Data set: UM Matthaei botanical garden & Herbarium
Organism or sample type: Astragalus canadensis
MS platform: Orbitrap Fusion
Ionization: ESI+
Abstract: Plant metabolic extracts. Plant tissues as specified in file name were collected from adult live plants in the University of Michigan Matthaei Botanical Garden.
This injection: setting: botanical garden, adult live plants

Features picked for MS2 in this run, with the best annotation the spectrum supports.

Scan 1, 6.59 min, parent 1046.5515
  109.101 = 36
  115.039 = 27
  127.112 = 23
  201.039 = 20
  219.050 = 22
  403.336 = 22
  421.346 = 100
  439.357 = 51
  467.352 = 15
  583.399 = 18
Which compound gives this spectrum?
Likely formula C51H80O21 ([M+NH4]+, ion C51H84NO21+). Likely class: Steroids and steroid derivatives. Confidence 0.92.
Peak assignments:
109.101 = C8H13+
115.039 = C5H7O3+
127.112 = C8H15O+
201.039 = C8H9O6+
219.050 = C8H11O7+
403.336 = C30H43+
421.346 = C30H45O+
439.357 = C30H47O2+
467.352 = C31H47O3+
583.399 = C36H55O6+

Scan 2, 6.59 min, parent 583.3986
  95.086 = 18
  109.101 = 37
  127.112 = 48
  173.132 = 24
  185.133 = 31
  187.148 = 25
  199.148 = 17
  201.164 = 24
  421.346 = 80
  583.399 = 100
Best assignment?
Ion formula C36H55O6+; adduct and structure open. Confidence 0.98. May be an in-source fragment of 1.
Peak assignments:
95.086 = C7H11+
109.101 = C8H13+
127.112 = C8H15O+
173.132 = C13H17+
185.133 = C14H17+
187.148 = C14H19+
199.148 = C15H19+
201.164 = C15H21+
421.346 = C30H45O+
583.399 = C36H55O6+ (precursor)

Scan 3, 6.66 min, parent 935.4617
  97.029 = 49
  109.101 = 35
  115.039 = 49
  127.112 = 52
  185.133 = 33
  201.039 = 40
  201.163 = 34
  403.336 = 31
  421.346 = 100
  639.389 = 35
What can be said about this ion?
Ion formula C46H72NaO18+; adduct and structure open. This ion alone may not settle the call. Confidence 0.91.
Peak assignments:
97.029 = C5H5O2+
109.101 = C8H13+
115.039 = C5H7O3+
127.112 = C8H15O+
185.133 = C14H17+
201.039 = C8H9O6+
201.163 = C15H21+

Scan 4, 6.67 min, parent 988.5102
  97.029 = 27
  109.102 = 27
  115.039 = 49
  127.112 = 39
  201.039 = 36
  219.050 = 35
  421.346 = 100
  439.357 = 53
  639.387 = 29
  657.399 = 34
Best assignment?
Ion formula C48H78NO20+; adduct and structure open. Likely class: Steroids and steroid derivatives. Confidence 0.95.
Peak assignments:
97.029 = C5H5O2+
109.102 = C8H13+
115.039 = C5H7O3+
127.112 = C8H15O+
201.039 = C8H9O6+
219.050 = C8H11O7+
421.346 = C30H45O+
439.357 = C30H47O2+
657.399 = C38H57O9+

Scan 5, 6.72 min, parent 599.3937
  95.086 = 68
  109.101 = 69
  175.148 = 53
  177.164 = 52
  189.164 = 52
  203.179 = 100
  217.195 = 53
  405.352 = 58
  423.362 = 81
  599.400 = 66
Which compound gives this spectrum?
Level 2: C36H54O7 | [M+H]+ | CC(=O)OCC1(C)C(OC(C)=O)CCC2(C)CC3CCC4=C(CC(=O)C5C4(C)CCC(OC(C)=O)C5(C)C)CC3(C)CC21 Could also be CC(=O)OCC1(C)C(OC(C)=O)CCC2(C)CC3CCC4C(=CC(=O)C5C(C)(C)C(OC(C)=O)CCC45C)CC3(C)CC21.
Peak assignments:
95.086 = C7H11+
109.101 = C8H13+
175.148 = C13H19+
177.164 = C13H21+
189.164 = C14H21+
203.179 = C15H23+
217.195 = C16H25+
405.352 = C30H45+
423.362 = C30H47O+
599.400 = C36H55O7+ (precursor)

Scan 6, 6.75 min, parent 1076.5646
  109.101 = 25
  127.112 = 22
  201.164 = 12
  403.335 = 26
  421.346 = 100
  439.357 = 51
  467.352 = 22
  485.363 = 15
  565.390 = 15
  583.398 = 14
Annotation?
Likely formula C52H82O22 ([M+NH4]+, ion C52H86NO22+). Likely class: Steroids and steroid derivatives. Confidence 0.98.
Peak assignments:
109.101 = C8H13+
127.112 = C8H15O+
201.164 = C15H21+
403.335 = C30H43+
421.346 = C30H45O+
439.357 = C30H47O2+
467.352 = C31H47O3+
485.363 = C31H49O4+

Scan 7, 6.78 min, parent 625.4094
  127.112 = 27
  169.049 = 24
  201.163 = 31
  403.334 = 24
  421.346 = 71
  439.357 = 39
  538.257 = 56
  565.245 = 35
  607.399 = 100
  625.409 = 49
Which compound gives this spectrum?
Ion formula C38H57O7+; adduct and structure open. Confidence 0.94.
Peak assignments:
127.112 = C8H15O+
169.049 = C8H9O4+
201.163 = C15H21+
421.346 = C30H45O+
439.357 = C30H47O2+
607.399 = C38H55O6+ (H2O lost)
625.409 = C38H57O7+ (precursor)

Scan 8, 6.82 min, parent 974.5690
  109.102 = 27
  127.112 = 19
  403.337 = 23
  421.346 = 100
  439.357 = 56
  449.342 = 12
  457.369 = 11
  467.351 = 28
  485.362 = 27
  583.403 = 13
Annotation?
Likely formula C49H80O18 ([M+NH4]+, ion C49H84NO18+). Confidence 0.92.
Peak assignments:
109.102 = C8H13+
127.112 = C8H15O+
403.337 = C30H43+
421.346 = C30H45O+
439.357 = C30H47O2+
449.342 = C31H45O2+
457.369 = C30H49O3+
467.351 = C31H47O3+
485.362 = C31H49O4+
583.403 = C36H55O6+

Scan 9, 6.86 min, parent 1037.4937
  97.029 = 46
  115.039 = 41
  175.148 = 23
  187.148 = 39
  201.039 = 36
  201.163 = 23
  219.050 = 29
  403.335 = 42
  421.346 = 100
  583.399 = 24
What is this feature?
Likely formula C50H78O21 ([M+Na]+, ion C50H78NaO21+). This ion alone may not settle the call. Confidence 0.90.
Peak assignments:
97.029 = C5H5O2+
115.039 = C5H7O3+
175.148 = C13H19+
187.148 = C14H19+
201.039 = C8H9O6+
219.050 = C8H11O7+

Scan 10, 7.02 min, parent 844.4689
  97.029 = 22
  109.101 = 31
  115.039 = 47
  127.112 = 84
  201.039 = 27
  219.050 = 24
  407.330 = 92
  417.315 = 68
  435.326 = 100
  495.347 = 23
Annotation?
Likely formula C42H66O16 ([M+NH4]+, ion C42H70NO16+). Confidence 0.97.
Peak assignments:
97.029 = C5H5O2+
109.101 = C8H13+
115.039 = C5H7O3+
127.112 = C8H15O+
201.039 = C8H9O6+
219.050 = C8H11O7+
407.330 = C29H43O+
417.315 = C30H41O+
435.326 = C30H43O2+
495.347 = C32H47O4+

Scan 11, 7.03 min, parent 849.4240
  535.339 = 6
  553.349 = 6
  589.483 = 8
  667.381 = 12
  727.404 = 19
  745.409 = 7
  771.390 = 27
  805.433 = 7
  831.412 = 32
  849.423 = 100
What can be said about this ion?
Likely formula C42H66O16 ([M+Na]+, ion C42H66NaO16+). This ion alone may not settle the call. Confidence 0.90.
Peak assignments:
535.339 = C32H48NaO5+
553.349 = C32H50NaO6+
667.381 = C37H56NaO9+
805.433 = C41H66NaO14+ (CO2 lost)
831.412 = C42H64NaO15+ (H2O lost)
849.423 = C42H66NaO16+ (precursor)

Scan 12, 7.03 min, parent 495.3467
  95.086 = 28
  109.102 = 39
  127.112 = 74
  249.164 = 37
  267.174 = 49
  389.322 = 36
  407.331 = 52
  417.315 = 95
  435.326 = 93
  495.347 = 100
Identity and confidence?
Ion formula C32H47O4+; adduct and structure open. Confidence 1.00. Possibly an in-source product of 10.
Peak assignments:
95.086 = C7H11+
109.102 = C8H13+
127.112 = C8H15O+
249.164 = C19H21+
267.174 = C19H23O+
389.322 = C29H41+
407.331 = C29H43O+ (C3H4O3 lost)
417.315 = C30H41O+ (C2H6O3 lost)
435.326 = C30H43O2+ (C2H4O2 lost)
495.347 = C32H47O4+ (precursor)

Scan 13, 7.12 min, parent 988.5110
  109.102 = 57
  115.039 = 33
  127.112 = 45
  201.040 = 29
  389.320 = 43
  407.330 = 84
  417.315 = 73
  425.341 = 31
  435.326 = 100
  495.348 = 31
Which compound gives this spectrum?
Likely formula C48H74O20 ([M+NH4]+, ion C48H78NO20+). Confidence 0.97.
Peak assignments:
109.102 = C8H13+
115.039 = C5H7O3+
127.112 = C8H15O+
201.040 = C8H9O6+
389.320 = C29H41+
407.330 = C29H43O+
417.315 = C30H41O+
425.341 = C29H45O2+
435.326 = C30H43O2+
495.348 = C32H47O4+

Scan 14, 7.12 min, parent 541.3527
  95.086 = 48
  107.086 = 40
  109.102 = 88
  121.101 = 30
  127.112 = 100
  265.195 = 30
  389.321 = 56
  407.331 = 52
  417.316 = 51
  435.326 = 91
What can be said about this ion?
Tentative composition C33H49O6+. Confidence 0.82.
Peak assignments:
95.086 = C7H11+
107.086 = C8H11+
109.102 = C8H13+
121.101 = C9H13+
127.112 = C8H15O+
265.195 = C20H25+
389.321 = C29H41+
407.331 = C29H43O+
417.316 = C30H41O+
435.326 = C30H43O2+

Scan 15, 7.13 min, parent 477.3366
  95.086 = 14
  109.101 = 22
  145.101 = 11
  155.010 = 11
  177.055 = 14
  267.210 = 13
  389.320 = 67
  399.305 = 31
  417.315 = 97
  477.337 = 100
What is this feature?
Tentative composition C32H45O3+. Confidence 0.82.
Peak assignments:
95.086 = C7H11+
109.101 = C8H13+
145.101 = C11H13+
177.055 = C10H9O3+
267.210 = C20H27+
389.320 = C29H41+ (C3H4O3 lost)
399.305 = C30H39+ (C2H6O3 lost)
417.315 = C30H41O+ (C2H4O2 lost)
477.337 = C32H45O3+ (precursor)

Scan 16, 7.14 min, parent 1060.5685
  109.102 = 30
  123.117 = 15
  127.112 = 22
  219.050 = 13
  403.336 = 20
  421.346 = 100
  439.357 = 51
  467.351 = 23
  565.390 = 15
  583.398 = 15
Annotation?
Likely formula C52H82O21 ([M+NH4]+, ion C52H86NO21+). Confidence 0.96.
Peak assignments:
109.102 = C8H13+
127.112 = C8H15O+
219.050 = C8H11O7+
403.336 = C30H43+
421.346 = C30H45O+
439.357 = C30H47O2+
467.351 = C31H47O3+
583.398 = C36H55O6+

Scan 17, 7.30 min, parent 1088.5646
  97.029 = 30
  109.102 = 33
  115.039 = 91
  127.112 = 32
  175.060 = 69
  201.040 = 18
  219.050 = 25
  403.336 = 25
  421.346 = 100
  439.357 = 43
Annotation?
Likely formula C53H82O22 ([M+NH4]+, ion C53H86NO22+). Confidence 0.96.
Peak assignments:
97.029 = C5H5O2+
109.102 = C8H13+
115.039 = C5H7O3+
127.112 = C8H15O+
175.060 = C7H11O5+
201.040 = C8H9O6+
219.050 = C8H11O7+
403.336 = C30H43+
421.346 = C30H45O+
439.357 = C30H47O2+

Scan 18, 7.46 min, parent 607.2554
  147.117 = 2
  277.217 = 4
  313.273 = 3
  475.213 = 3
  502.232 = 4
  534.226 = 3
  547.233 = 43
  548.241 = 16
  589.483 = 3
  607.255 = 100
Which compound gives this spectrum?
Likely formula C35H34N4O6 ([M+H]+, ion C35H35N4O6+). Likely class: Tetrapyrroles and derivatives. Confidence 0.96.
Peak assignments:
147.117 = C11H15+
502.232 = C29H32N3O5+
547.233 = C33H31N4O4+ (C2H4O2 lost)
548.241 = C33H32N4O4+•
607.255 = C35H35N4O6+ (precursor)
Possible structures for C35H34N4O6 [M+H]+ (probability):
Harderoporphyrin, C=CC1=C(C)C2=CC3=NC(=CC4=NC(=CC5=NC(=CC1=N2)C(C)=C5CCC(=O)O)C(C)=C4CCC(=O)O)C(CCC(=O)O)=C3C, p=34%
C=CC1=C(C)C2=NC1=CC1=NC(=CC3=NC(=CC4=NC(=C2)C(CCC(=O)O)=C4C)C(C)=C3CCC(=O)O)C(CCC(=O)O)=C1C (in silico), p=4%
something else, p=62%

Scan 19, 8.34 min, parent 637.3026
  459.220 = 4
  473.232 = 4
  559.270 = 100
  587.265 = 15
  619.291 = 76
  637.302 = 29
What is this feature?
Likely formula C37H40N4O6 ([M+H]+, ion C37H41N4O6+). Confidence 0.95.
Peak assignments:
559.270 = C35H35N4O3+ (C2H6O3 lost)
587.265 = C36H35N4O4+ (CH6O2 lost)
619.291 = C37H39N4O5+ (H2O lost)
637.302 = C37H41N4O6+ (precursor)
